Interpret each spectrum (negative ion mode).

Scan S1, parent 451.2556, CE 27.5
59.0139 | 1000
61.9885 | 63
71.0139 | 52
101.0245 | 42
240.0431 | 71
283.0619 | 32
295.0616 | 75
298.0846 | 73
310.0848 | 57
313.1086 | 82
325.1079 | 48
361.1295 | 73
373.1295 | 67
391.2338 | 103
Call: The ion is C21H39O10-.
Annotated peaks: 59.0139 C2H3O2- | 71.0139 C3H3O2- | 101.0245 C4H5O3- | 391.2338 C19H35O8- (loss of C2H4O2)

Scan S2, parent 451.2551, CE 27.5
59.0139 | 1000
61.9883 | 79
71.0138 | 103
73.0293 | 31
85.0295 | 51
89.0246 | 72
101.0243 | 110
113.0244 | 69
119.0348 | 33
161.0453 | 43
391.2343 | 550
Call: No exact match. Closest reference: a known compound, CC(O)CCC1C(COC2OC(CO)C(O)C(O)C2O)CC(O)CC1(C)C ([M+HCOO]- 437.2392), shifted by +14.0157 (+CH2). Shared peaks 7, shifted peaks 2. That gives C20H38O8 ([M+HCOO]-). Likely change: one more CH2 (methylated form or homolog).
Annotated peaks: 59.0139 C2H3O2- | 71.0138 C3H3O2- | 73.0293 C3H5O2- | 85.0295 C4H5O2- | 89.0246 C3H5O3- | 101.0243 C4H5O3- | 113.0244 C5H5O3- | 161.0453 C6H9O5- | 391.2343 C19H35O8- (loss of C2H4O2)

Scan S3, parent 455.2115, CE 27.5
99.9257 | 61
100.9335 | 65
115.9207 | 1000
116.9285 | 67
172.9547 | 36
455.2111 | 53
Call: Unassigned.

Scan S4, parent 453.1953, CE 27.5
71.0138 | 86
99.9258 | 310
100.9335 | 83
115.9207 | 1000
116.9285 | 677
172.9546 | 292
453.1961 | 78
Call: No annotation.

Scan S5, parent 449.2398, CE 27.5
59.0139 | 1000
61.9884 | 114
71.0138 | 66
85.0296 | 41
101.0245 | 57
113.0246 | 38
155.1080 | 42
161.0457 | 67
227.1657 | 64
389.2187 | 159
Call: The ion is C21H37O10-.
Annotated peaks: 59.0139 C2H3O2- | 71.0138 C3H3O2- | 85.0296 C4H5O2- | 101.0245 C4H5O3- | 155.1080 C9H15O2- | 161.0457 C6H9O5- | 227.1657 C13H23O3- | 389.2187 C19H33O8- (loss of C2H4O2)

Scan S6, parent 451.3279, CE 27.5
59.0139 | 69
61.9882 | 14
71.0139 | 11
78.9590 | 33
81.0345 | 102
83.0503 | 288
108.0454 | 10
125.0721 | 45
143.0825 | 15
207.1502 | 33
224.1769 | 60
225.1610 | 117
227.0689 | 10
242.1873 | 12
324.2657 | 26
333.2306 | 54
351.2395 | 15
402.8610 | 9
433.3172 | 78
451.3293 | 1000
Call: The ion is C24H43N4O4-.
Annotated peaks: 59.0139 C2H3O2- | 81.0345 C5H5O- | 83.0503 C5H7O- | 125.0721 C6H9N2O- | 143.0825 C6H11N2O2- | 207.1502 C12H19N2O- | 224.1769 C12H22N3O- | 225.1610 C12H21N2O2- | 242.1873 C12H24N3O2- | 324.2657 C18H34N3O2- (loss of C6H9NO2) | 333.2306 C20H31NO3-• | 351.2395 C18H31N4O3- (loss of C6H12O) | 433.3172 C24H41N4O3- (loss of H2O) | 451.3293 C24H43N4O4- (precursor)

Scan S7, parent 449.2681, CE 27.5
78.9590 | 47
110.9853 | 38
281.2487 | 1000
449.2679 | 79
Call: Likely formula C22H43O7P ([M-H]-, ion C22H42O7P-). Class: Glycerophospholipids.
Possible structures for C22H43O7P [M-H]- (probability): CCCCCCCCC=CCCCCCCCC(=O)OCC(O)COP(=O)(O)OC, p=47% | CCCCCCCCC=CCCCCCCCC(=O)OC(CO)COP(=O)(O)OC, p=17% | (2-methoxy-3-phosphonooxypropyl) (Z)-octadec-9-enoate, CCCCCCCCC=CCCCCCCCC(=O)OCC(COP(=O)(O)O)OC, p=4% | none of these, p=32%
Annotated peaks: 78.9590 O3P- | 281.2487 C18H33O2- (loss of C4H9O5P) | 449.2679 C22H42O7P- (precursor)

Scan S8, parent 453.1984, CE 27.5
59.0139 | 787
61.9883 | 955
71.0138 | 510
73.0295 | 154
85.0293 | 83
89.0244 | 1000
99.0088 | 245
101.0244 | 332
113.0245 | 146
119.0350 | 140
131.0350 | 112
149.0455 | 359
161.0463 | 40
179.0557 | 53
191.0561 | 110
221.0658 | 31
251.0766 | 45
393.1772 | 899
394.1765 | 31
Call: The ion is C19H33O12-. Class: Fatty Acyls.
Annotated peaks: 59.0139 C2H3O2- | 71.0138 C3H3O2- | 73.0295 C3H5O2- | 85.0293 C4H5O2- | 89.0244 C3H5O3- | 99.0088 C4H3O3- | 101.0244 C4H5O3- | 113.0245 C5H5O3- | 119.0350 C4H7O4- | 131.0350 C5H7O4- | 149.0455 C5H9O5- | 179.0557 C6H11O6- | 191.0561 C7H11O6- | 251.0766 C9H15O8- | 393.1772 C17H29O10- (loss of C2H4O2)

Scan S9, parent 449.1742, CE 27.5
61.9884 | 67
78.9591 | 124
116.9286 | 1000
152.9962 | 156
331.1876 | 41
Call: Not annotated.

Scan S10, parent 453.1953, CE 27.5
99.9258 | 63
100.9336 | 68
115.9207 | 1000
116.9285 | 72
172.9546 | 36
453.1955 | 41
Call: Not annotated.

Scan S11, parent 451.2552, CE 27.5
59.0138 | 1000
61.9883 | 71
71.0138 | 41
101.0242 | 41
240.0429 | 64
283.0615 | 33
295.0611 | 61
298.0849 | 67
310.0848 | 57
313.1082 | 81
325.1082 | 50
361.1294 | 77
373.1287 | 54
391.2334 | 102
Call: The ion is C21H39O10-.
Annotated peaks: 59.0138 C2H3O2- | 71.0138 C3H3O2- | 101.0242 C4H5O3- | 391.2334 C19H35O8- (loss of C2H4O2)

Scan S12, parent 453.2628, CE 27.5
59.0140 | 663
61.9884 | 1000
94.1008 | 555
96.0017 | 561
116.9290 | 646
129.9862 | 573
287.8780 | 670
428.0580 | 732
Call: Not annotated.

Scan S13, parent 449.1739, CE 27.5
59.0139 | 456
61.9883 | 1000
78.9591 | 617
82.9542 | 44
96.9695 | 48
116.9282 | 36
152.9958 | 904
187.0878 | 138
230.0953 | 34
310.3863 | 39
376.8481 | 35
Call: Not annotated.

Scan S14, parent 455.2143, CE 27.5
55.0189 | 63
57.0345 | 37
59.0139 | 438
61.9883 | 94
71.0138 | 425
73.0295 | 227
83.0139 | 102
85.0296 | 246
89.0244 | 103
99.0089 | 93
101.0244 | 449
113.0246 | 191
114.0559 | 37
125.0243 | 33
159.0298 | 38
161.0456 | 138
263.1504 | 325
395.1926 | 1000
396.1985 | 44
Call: Likely formula C17H32O10 ([M+CH3COO]-, ion C19H35O12-).
Annotated peaks: 55.0189 C3H3O- | 59.0139 C2H3O2- | 71.0138 C3H3O2- | 73.0295 C3H5O2- | 83.0139 C4H3O2- | 85.0296 C4H5O2- | 89.0244 C3H5O3- | 99.0089 C4H3O3- | 101.0244 C4H5O3- | 113.0246 C5H5O3- | 161.0456 C6H9O5- | 263.1504 C12H23O6- (loss of C7H12O6) | 395.1926 C17H31O10- (loss of C2H4O2)

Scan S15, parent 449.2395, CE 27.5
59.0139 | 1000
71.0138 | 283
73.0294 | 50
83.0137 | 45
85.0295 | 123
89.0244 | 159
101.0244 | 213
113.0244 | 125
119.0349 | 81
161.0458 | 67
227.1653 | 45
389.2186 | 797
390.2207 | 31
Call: The ion is C21H37O10-.
Annotated peaks: 59.0139 C2H3O2- | 71.0138 C3H3O2- | 73.0294 C3H5O2- | 83.0137 C4H3O2- | 85.0295 C4H5O2- | 89.0244 C3H5O3- | 101.0244 C4H5O3- | 113.0244 C5H5O3- | 119.0349 C4H7O4- | 161.0458 C6H9O5- | 227.1653 C13H23O3- | 389.2186 C19H33O8- (loss of C2H4O2)

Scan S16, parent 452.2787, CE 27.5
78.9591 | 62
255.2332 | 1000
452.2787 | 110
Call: lysophosphatidylethanolamine; LPE 16:0; C21H44NO7P; [M-H]-. Branching and the place of the chain on the backbone are not determined.
Annotated peaks: 78.9591 O3P- | 255.2332 C16H31O2- (loss of C5H12NO5P) | 452.2787 C21H43NO7P- (precursor)

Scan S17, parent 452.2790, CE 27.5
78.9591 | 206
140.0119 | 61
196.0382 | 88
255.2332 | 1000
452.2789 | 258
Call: Fragments are those of a lysophosphatidylethanolamine. Mass fits LPE 16:0, C21H44NO7P, as [M-H]-. Branching and the place of the chain on the backbone are not determined.
Annotated peaks: 78.9591 O3P- | 140.0119 C2H7NO4P- | 196.0382 C5H11NO5P- | 255.2332 C16H31O2- (loss of C5H12NO5P) | 452.2789 C21H43NO7P- (precursor)

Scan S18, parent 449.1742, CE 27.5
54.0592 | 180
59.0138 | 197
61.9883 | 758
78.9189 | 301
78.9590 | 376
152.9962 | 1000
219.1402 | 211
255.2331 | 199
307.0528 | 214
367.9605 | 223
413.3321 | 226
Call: Not annotated.

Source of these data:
Organism listed for the study: Manihot esculenta
MS platform: Q Exactive
Project: Reference metabolome of Manihot esculenta, several tissues, redundant spectra removed
